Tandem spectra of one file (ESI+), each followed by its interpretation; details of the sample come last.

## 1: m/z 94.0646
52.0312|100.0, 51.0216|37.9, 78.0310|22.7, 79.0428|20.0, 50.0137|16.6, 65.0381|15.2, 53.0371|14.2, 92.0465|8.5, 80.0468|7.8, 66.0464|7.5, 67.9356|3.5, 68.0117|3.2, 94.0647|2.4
The ion is C6H8N+. Possibly formed in the source. (p = 1.00). tR 3.0 min.
Peak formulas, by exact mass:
  94.0647 = precursor
  65.0381 = C5H5+ (loss of CH3N)
  51.0216 = C4H3+ (loss of C2H5N)

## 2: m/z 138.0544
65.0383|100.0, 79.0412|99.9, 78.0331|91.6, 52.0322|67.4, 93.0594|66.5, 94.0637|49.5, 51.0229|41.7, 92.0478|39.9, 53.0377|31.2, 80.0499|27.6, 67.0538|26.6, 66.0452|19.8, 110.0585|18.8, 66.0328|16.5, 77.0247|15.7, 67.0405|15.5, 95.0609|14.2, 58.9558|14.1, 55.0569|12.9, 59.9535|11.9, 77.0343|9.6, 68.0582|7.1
The ion is C7H8NO2+. (p = 1.00). tR 3.2 min.
Peak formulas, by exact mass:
  110.0585 = C6H8NO+ (loss of CO)
  94.0637 = C6H8N+ (loss of CO2)
  80.0499 = C5H6N+ (loss of C2H2O2)
  78.0331 = C5H4N+ (loss of C2H4O2)
  67.0538 = C5H7+ (loss of C2HNO2)
  66.0328 = C4H4N+ (loss of C3H4O2)
  65.0383 = C5H5+ (loss of C2H3NO2)
  51.0229 = C4H3+ (loss of C3H5NO2)

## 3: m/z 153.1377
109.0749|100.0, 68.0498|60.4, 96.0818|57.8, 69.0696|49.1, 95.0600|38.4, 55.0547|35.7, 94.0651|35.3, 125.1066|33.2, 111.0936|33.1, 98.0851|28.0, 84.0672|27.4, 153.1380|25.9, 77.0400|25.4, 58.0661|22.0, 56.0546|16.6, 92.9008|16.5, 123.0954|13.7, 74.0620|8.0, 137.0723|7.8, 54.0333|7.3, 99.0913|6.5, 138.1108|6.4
The ion is C9H17N2+. (p = 1.00). tR 3.3 min.
Peak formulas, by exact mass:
  153.1380 = precursor
  125.1066 = C7H13N2+ (loss of C2H4)
  109.0749 = C6H9N2+ (loss of C3H8)
  96.0818 = C6H10N+ (loss of C3H7N)
  95.0600 = C5H7N2+ (loss of C4H10)
  94.0651 = C6H8N+ (loss of C3H9N)
  77.0400 = C6H5+ (loss of C3H12N2)
  69.0696 = C5H9+ (loss of C4H8N2)
  68.0498 = C4H6N+ (loss of C5H11N)
  58.0661 = C3H8N+ (loss of C6H9N)
  55.0547 = C4H7+ (loss of C5H10N2)
  54.0333 = C3H4N+ (loss of C6H13N)

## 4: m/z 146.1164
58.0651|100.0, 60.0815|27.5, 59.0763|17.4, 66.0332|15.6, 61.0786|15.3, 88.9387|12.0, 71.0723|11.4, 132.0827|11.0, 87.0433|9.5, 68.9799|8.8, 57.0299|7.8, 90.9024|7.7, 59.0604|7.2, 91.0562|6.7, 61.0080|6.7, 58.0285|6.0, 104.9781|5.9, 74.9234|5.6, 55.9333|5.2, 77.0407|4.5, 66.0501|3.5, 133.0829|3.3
The ion is C7H16NO2+. (p = 0.99). tR 3.6 min.
Peak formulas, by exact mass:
  87.0433 = C4H7O2+ (loss of C3H9N)
  66.0332 = C4H4N+ (loss of C3H12O2)
  60.0815 = C3H10N+ (loss of C4H6O2)
  58.0651 = C3H8N+ (loss of C4H8O2)
  58.0285 = C2H4NO+ (loss of C5H12O)

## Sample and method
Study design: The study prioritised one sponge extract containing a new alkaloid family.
Run type: standard
Method: UPLC-QTOF MS/MS, Agilent 6545
Title: Marine Specimens Lab
MassIVE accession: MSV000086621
